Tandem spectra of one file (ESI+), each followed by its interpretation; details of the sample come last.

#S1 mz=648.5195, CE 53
53.0026	11	C3HO+
53.0391	22	C4H5+
55.0547	43	C4H7+
57.0339	13	C3H5O+
65.0388	17	C5H5+
67.0545	95	C5H7+
69.0701	23	C5H9+
79.0543	65	C6H7+
81.0337	9	C5H5O+
81.0700	61	C6H9+
83.0855	6	C6H11+
91.0544	68	C7H7+
91.9993	6
92.0059	6
93.0701	35	C7H9+
95.0492	38	C6H7O+
95.0857	34	C7H11+
103.0546	6	C8H7+
105.0450	12
105.0701	31	C8H9+
107.0858	12	C8H11+
109.1013	10	C8H13+
117.0700	8	C9H9+
119.0856	16	C9H11+
121.1013	9	C9H13+
131.0859	8	C10H11+
133.1013	8	C10H13+
147.1169	6	C11H15+
335.2576	8	C21H35O3+
337.2740	38	C21H37O3+
351.2529	25	C21H35O4+
353.2684	5	C21H37O4+
613.4832	100	C39H65O5+ loss of H2O + NH3
630.6182	8
631.4963	19
648.5118	7
Assignment: Composition C39H70NO6+; not identified further. Confidence 0.98. It comes off at 0.9 min.

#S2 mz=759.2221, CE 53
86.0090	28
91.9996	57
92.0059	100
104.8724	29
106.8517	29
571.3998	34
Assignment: No annotation. It comes off at 0.9 min.

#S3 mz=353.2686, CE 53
53.0026	5	C3HO+
53.0390	7	C4H5+
55.0546	25	C4H7+
57.0339	8	C3H5O+
65.0388	9	C5H5+
67.0545	76	C5H7+
69.0701	13	C5H9+
71.0857	13	C5H11+
79.0543	46	C6H7+
81.0700	56	C6H9+
83.0855	5	C6H11+
91.0543	34	C7H7+
93.0700	29	C7H9+
95.0492	17	C6H7O+
95.0856	32	C7H11+
99.0804	6	C6H11O+
105.0447	5
105.0699	12	C8H9+
107.0856	16	C8H11+
109.1014	10	C8H13+
117.0701	4	C9H9+
119.0856	7	C9H11+
121.1012	9	C9H13+
123.1168	3	C9H15+
131.0858	7	C10H11+
135.1169	6	C10H15+
145.1015	4	C11H13+
147.1169	6	C11H15+
149.1327	3	C11H17+
163.1479	4	C12H19+ loss of C9H18O4
173.1327	3	C13H17+ loss of C8H20O4
243.2108	8	C18H27+ loss of C3H10O4
261.2213	31	C18H29O+ loss of C3H8O3
279.2320	10	C18H31O2+ loss of C3H6O2
335.2582	8	C21H35O3+ loss of H2O
353.2686	100	C21H37O4+ precursor
Assignment: Composition C21H37O4+; not identified further. Class: Fatty Acyls. Confidence 1.00. It comes off at 0.9 min.

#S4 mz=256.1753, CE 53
79.8907	5
84.0810	55
89.0598	59	C4H9O2+ loss of C6H17NO4
92.0037	9
97.0272	7
133.0862	19	C6H13O3+ loss of C4H13NO3
144.1022	19
215.1396	27
230.7364	7
239.1490	100	C10H23O6+ loss of NH3
Assignment: Composition C10H26NO6+; not identified further. Confidence 0.99. It comes off at 1.1 min.

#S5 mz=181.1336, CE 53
68.0497	10	C4H6N+ loss of C6H11NO
84.0809	6	C5H10N+ loss of C5H7NO
85.0762	33	C4H9N2+ loss of C6H8O
92.0037	10
97.0761	25	C5H9N2+ loss of C5H8O
109.0765	5	C6H9N2+ loss of C4H8O
111.0919	14	C6H11N2+ loss of C4H6O
123.0918	5	C7H11N2+ loss of C3H6O
153.1388	100	C9H17N2+ loss of CO
181.1337	54	C10H17N2O+ precursor
Assignment: Composition C10H17N2O+; not identified further. Confidence 0.99. It comes off at 1.1 min.
Structure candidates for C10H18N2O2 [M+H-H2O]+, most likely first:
- 2-(3-cyanopropylamino)-4-methylpentanoic acid, CC(C)CC(NCCCC#N)C(=O)O 28%
- not listed 72%

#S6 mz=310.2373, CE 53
53.0028	2	C3HO+
55.0547	13	C4H7+
58.8938	2
67.0543	9	C5H7+
68.0496	21	C4H6N+
70.0652	2	C4H8N+
79.0543	7	C6H7+
80.0496	22	C5H6N+
81.0696	2	C6H9+
82.0652	33	C5H8N+
91.0543	4	C7H7+
92.0027	5
93.0703	2	C7H9+
94.0651	4	C6H8N+
95.0857	3	C7H11+
108.0807	4	C7H10N+
138.1280	6	C9H16N+ loss of C9H16O3
144.9787	2
192.1386	4	C12H18NO+ loss of C6H14O2
264.2332	5	C17H30NO+ loss of CH2O2
274.2167	2	C18H28NO+ loss of 2 H2O
292.2272	36	C18H30NO2+ loss of H2O
310.2376	100	C18H32NO3+ precursor
Assignment: Composition C18H32NO3+; not identified further. Confidence 0.99. It comes off at 1.3 min.

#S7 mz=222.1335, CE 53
55.0546	4	C4H7+ loss of C5H13NO5
57.0703	13	C4H9+ loss of C5H11NO5
59.0495	6	C3H7O+ loss of C6H13NO4
67.0545	26	C5H7+ loss of C4H13NO5
83.0492	8	C5H7O+ loss of C4H13NO4
85.0649	100	C5H9O+ loss of C4H11NO4
103.0390	8	C4H7O3+ loss of C5H13NO2
159.1018	22	C8H15O3+ loss of CH5NO2
205.1074	24	C9H17O5+ loss of NH3
Assignment: Composition C9H20NO5+; not identified further. Confidence 0.99. It comes off at 1.3 min.

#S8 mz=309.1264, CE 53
55.0546	7	C4H7+
58.0655	44	C3H8N+
58.9953	24	C2H3S+
65.0388	19	C5H5+
68.0496	4	C4H6N+
82.0652	15	C5H8N+
83.0731	5
91.0543	5	C7H7+
99.0264	100	C5H7S+
103.0543	15	C8H7+
116.0530	14	C5H10NS+ loss of C10H11NO3
120.0809	47	C8H10N+ loss of C7H11NO3S
206.0639	5	C11H12NOS+ loss of C4H9NO2
309.1268	94	C15H21N2O3S+ precursor
Assignment: Likely formula C15H20N2O3S ([M+H]+, ion C15H21N2O3S+). Class: Carboxylic acids and derivatives. Confidence 0.84. It comes off at 1.3 min.
Structure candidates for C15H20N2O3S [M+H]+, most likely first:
- CC1(C)NC(C(=O)NC(Cc2ccccc2)C(=O)O)CS1 (in silico) 20%
- not listed 80%

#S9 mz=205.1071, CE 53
55.0546	6	C4H7+ loss of C5H10O5
57.0703	19	C4H9+ loss of C5H8O5
59.0495	6	C3H7O+ loss of C6H10O4
67.0545	32	C5H7+ loss of C4H10O5
83.0492	11	C5H7O+ loss of C4H10O4
85.0649	100	C5H9O+ loss of C4H8O4
103.0391	13	C4H7O3+ loss of C5H10O2
159.1017	9	C8H15O3+ loss of CH2O2
Assignment: Composition C9H17O5+; not identified further. Confidence 1.00. It comes off at 1.3 min.

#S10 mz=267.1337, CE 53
56.0498	5	C3H6N+
67.0546	5	C5H7+
80.0496	15	C5H6N+ loss of C8H13NO4
84.0809	21	C5H10N+ loss of C8H9NO4
91.0542	4	C7H7+ loss of C6H12N2O4
98.9842	7
106.0654	9	C7H8N+ loss of C6H11NO4
118.0654	6	C8H8N+ loss of C5H11NO4
119.0732	4
134.0966	100	C9H12N+ loss of C4H7NO4
161.1076	16	C10H13N2+ loss of C3H6O4
162.0915	27	C10H12NO+ loss of C3H7NO3
197.1290	6	C10H17N2O2+ loss of C3H2O2
239.1392	26	C12H19N2O3+ loss of CO
267.1344	8	C13H19N2O4+ precursor
Assignment: Best ion formula, uncertain: C13H19N2O4+. Confidence 0.53. It comes off at 1.4 min.
Structure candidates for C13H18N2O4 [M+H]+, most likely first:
- CC(=O)NC(CCCCn1cccc1C=O)C(=O)O (in silico) 20%
- not listed 80%

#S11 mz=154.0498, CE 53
53.0028	2	C3HO+ loss of C4H7NO2
53.0390	3	C4H5+ loss of C3H3NO3
80.0494	5	C5H6N+ loss of C2H2O3
84.0441	2	C4H6NO+ loss of C3H2O2
92.0033	4
92.0496	23	C6H6N+ loss of CH2O3
95.0127	2	C5H3O2+ loss of C2H5NO
100.1339	1
108.0446	6	C6H6NO+ loss of CH2O2
133.8528	1
154.0501	100	C7H8NO3+ precursor
Assignment: Likely formula C7H7NO3 ([M+H]+, ion C7H8NO3+). Confidence 0.95. It comes off at 1.4 min.
Structure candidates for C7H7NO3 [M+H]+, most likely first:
- 4-Hydroxy-6-methylnicotinic acid, Cc1cc(=O)c(C(=O)O)c[nH]1 6%
- 1-methyl-4-oxopyridine-3-carboxylic acid, Cn1ccc(=O)c(C(=O)O)c1 5%
- not listed 89%

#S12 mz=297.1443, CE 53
56.0499	13	C3H6N+
67.0545	17	C5H7+
84.0447	6	C4H6NO+
84.0809	100	C5H10N+
92.0041	4
94.0291	7	C5H4NO+
94.0654	6	C6H8N+
96.0446	4	C5H6NO+
120.0446	10	C7H6NO+ loss of C7H15NO4
122.0602	14	C7H8NO+ loss of C7H13NO4
128.0710	5	C6H10NO2+ loss of C8H11NO3
130.0865	9	C6H12NO2+ loss of C8H9NO3
150.0916	41	C9H12NO+ loss of C5H9NO4
164.0711	6	C9H10NO2+ loss of C5H11NO3
168.1025	8	C9H14NO2+ loss of C5H7NO3
192.1021	67	C11H14NO2+ loss of C3H7NO3
195.1135	6	C10H15N2O2+ loss of C4H6O3
213.1233	8	C10H17N2O3+ loss of C4H4O2
237.1237	16	C12H17N2O3+ loss of C2H4O2
255.1340	20	C12H19N2O4+ loss of C2H2O
279.1347	7	C14H19N2O4+ loss of H2O
297.1448	70	C14H21N2O5+ precursor
Assignment: Likely formula C14H20N2O5 ([M+H]+, ion C14H21N2O5+). Class: Carboxylic acids and derivatives. Confidence 0.91. It comes off at 1.4 min.

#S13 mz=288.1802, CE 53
53.0392	7	C4H5+
55.0547	33	C4H7+
57.0702	12	C4H9+
67.0545	30	C5H7+
69.0701	11	C5H9+
71.0857	11	C5H11+
72.0807	7	C4H10N+
76.0393	49	C2H6NO2+
79.0544	29	C6H7+
81.0699	19	C6H9+
83.0492	18	C5H7O+
83.0857	7	C6H11+
85.1011	14	C6H13+
91.0543	22	C7H7+ loss of C7H19NO5
92.0015	21
93.0701	43	C7H9+ loss of C7H17NO5
95.0492	18	C6H7O+ loss of C8H19NO4
95.0857	7	C7H11+ loss of C7H15NO5
97.0650	14	C6H9O+ loss of C8H17NO4
99.0805	8	C6H11O+ loss of C8H15NO4
102.0368	6
104.0709	8	C4H10NO2+ loss of C10H16O3
107.0859	12	C8H11+ loss of C6H15NO5
109.1012	11	C8H13+ loss of C6H13NO5
113.0961	12	C7H13O+ loss of C7H13NO4
135.1169	15	C10H15+ loss of C4H11NO5
149.1330	17	C11H17+ loss of C3H9NO5
151.1122	7	C10H15O+ loss of C4H11NO4
153.1268	27	C10H17O+ loss of C4H9NO4
158.0815	9	C7H12NO3+ loss of C7H14O2
175.1078	8
195.1387	17	C12H19O2+ loss of C2H7NO3
228.1599	7	C12H22NO3+ loss of C2H4O2
252.1601	19	C14H22NO3+ loss of 2 H2O
270.1700	100	C14H24NO4+ loss of H2O
288.1808	29	C14H26NO5+ precursor
Assignment: Likely formula C14H25NO5 ([M+H]+, ion C14H26NO5+). Class: Carboxylic acids and derivatives. Confidence 0.79. It comes off at 1.4 min.

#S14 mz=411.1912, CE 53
63.0232	9	C5H3+
65.0388	16	C5H5+
72.0809	6	C4H10N+
78.0465	14	C6H6+•
89.0387	100	C7H5+
91.0544	56	C7H7+
95.0492	4	C6H7O+
106.0414	5
117.0337	42	C8H5O+
119.0494	26
134.0364	10	C8H6O2+•
145.0287	52	C9H5O2+
147.0443	46
149.0600	10	C9H9O2+
158.0600	4
177.0548	56	C10H9O3+
186.0552	11
235.1442	10	C13H19N2O2+ loss of C10H8O3
265.1552	10	C14H21N2O3+ loss of C9H6O2
411.1919	68	C23H27N2O5+ precursor
Assignment: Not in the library, but it fragments like Feruloylputrescine (COc1cc(C=CC(=O)NCCCCN)ccc1O) offset by +146.0368 = +C9H6O2. That gives C23H26N2O5 ([M+H]+). Most simply a coumaroyl group added, position undetermined. The scaffold is a hypothesis. It comes off at 1.6 min.

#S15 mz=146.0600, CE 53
51.0233	1	C4H3+ loss of C5H5NO
53.0389	1	C4H5+ loss of C5H3NO
62.9293	3
86.0602	1
87.0444	1
91.0544	12	C7H7+ loss of C2HNO
95.0493	10
101.0005	1
104.0500	4	C7H6N+ loss of C2H2O
105.0448	3
117.0574	4	C8H7N+•
118.0655	5	C8H8N+ loss of CO
121.9659	1
128.0497	3	C9H6N+ loss of H2O
146.0602	100	C9H8NO+ precursor
Assignment: Composition C9H8NO+; not identified further. Class: Quinolines and derivatives. Confidence 1.00. It comes off at 1.6 min.

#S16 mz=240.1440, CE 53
55.0183	17	C3H3O+ loss of C6H19NO5
71.0493	57	C4H7O+ loss of C5H15NO5
89.0599	7	C4H9O2+ loss of C5H13NO4
92.0013	5
99.0441	100	C5H7O2+ loss of C4H15NO4
117.0547	6	C5H9O3+ loss of C4H13NO3
143.0704	47	C7H11O3+ loss of C2H11NO3
187.0968	21	C9H15O4+ loss of 2 H2O + NH3
205.1073	81	C9H17O5+ loss of H2O + NH3
Assignment: Best ion formula, uncertain: C9H22NO6+. Confidence 0.89. It comes off at 1.6 min.

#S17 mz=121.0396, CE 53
66.0340	20	C4H4N+ loss of C2HNO
92.0004	11	C4N2O+•
92.0065	4
93.0449	65	C5H5N2+ loss of CO
121.0398	100	C6H5N2O+ precursor
Assignment: Likely formula C6H4N2O ([M+H]+, ion C6H5N2O+). Confidence 0.91. It comes off at 1.7 min.

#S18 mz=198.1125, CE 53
53.0182	6
69.0336	13	C4H5O+ loss of C6H11NO2
72.0203	8
86.0601	25	C4H8NO+ loss of C6H8O2
87.0443	26	C4H7O2+ loss of C6H9NO
91.9994	16
92.0056	34
95.0492	12	C6H7O+ loss of C4H9NO2
112.0758	20	C6H10NO+ loss of C4H6O2
124.0759	20	C7H10NO+ loss of C3H6O2
144.9409	9
152.1072	54	C9H14NO+ loss of CH2O2
198.1126	100	C10H16NO3+ precursor
Assignment: Likely formula C10H15NO3 ([M+H]+, ion C10H16NO3+). Confidence 0.95. It comes off at 1.8 min.
Structure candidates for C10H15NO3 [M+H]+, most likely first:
- C#CCCCC(=O)NCCCC(=O)O (in silico) 24%
- not listed 76%

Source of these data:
Organism: Mus musculus
Mass spectrometer: Thermo Q Exactive Orbitrap
Material: duodenum intestinal content
Treatment: vehicle (saline)
Time: 4 h after injection
Sample: chromatography: HILIC; Merck SeQuant ZIC-HILIC (150 x 2.1 mm, 5 µm); sample source: Intestinal content; treatment group: Vehicle
Project: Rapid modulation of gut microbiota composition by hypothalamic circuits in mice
